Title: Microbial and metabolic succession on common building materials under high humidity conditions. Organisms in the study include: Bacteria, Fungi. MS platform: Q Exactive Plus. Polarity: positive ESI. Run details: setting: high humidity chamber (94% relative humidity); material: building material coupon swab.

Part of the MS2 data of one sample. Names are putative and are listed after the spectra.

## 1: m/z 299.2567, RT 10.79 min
81.070(100) C6H9+, 95.086(97) C7H11+, 97.101(69) C7H13+
69.070(64) C5H9+, 83.086(56) C6H11+, 109.101(50) C8H13+
245.226(37) C18H29+, 67.055(35) C5H7+, 55.055(28) C4H7+
123.117(28) C9H15+
## 2: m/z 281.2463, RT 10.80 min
69.070(100) C5H9+, 81.070(91) C6H9+, 149.023(82)
150.026(81), 95.086(79) C7H11+, 97.101(74) C7H13+
83.086(68) C6H11+, 109.101(63) C8H13+, 133.101(51) C10H13+
245.225(47)
## 3: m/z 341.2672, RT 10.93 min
81.070(100) C6H9+, 95.086(94) C7H11+, 67.055(60) C5H7+
109.101(53) C8H13+, 301.139(25), 123.117(22) C9H15+
107.086(21) C8H11+, 173.132(21) C13H17+, 135.117(20) C10H15+
243.210(20) C18H27+
## 4: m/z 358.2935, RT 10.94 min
81.070(100) C6H9+, 277.215(92) C18H29O2+, 67.055(71) C5H7+
125.096(68) C8H13O+, 95.086(62) C7H11+, 109.101(58) C8H13+
97.101(54) C7H13+, 57.071(54) C4H9+, 107.086(45) C8H11+
93.070(41) C7H9+
## 5: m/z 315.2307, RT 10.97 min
187.111(100) C13H15O+, 315.232(71) precursor, 69.070(60) C5H9+
149.132(46) C11H17+, 91.054(33) C7H7+, 107.086(29) C8H11+
121.101(28) C9H13+, 81.070(24) C6H9+, 95.086(22) C7H11+
93.070(19) C7H9+
## 6: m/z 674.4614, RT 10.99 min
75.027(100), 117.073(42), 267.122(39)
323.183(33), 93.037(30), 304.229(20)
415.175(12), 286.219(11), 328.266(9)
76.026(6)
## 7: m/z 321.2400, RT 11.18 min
321.241(100) precursor, 265.179(34) C16H25O3+, 179.142(25) C12H19O+
123.080(10) C8H11O+, 303.230(7), 95.086(3) C7H11+
266.183(2), 69.070(2) C5H9+, 139.111(2) C9H15O+
90.022(2)
## 8: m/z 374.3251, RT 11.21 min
135.116(100) C10H15+, 339.288(99), 121.101(97) C9H13+
95.086(90) C7H11+, 265.251(90) C18H33O+, 247.241(84) C18H31+
81.070(74) C6H9+, 83.086(69) C6H11+, 69.070(56)
97.101(52) C7H13+

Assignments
1 (299.2567): Ion formula C18H35O3+; adduct and structure open.
2 (281.2463): Ion formula C18H33O2+; adduct and structure open.
3 (341.2672): Ion formula C20H37O4+; adduct and structure open.
4 (358.2935): Likely formula C20H36O4 ([M+NH4]+, ion C20H40NO4+).
5 (315.2307): Ion formula C21H31O2+; adduct and structure open.
6 (674.4614): Unknown.
7 (321.2400): Ion formula C20H33O3+; adduct and structure open.
8 (374.3251): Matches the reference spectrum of MG 18:1: C21H40O4, ion [M+NH4]+. Compound class: monoacylglycerol.
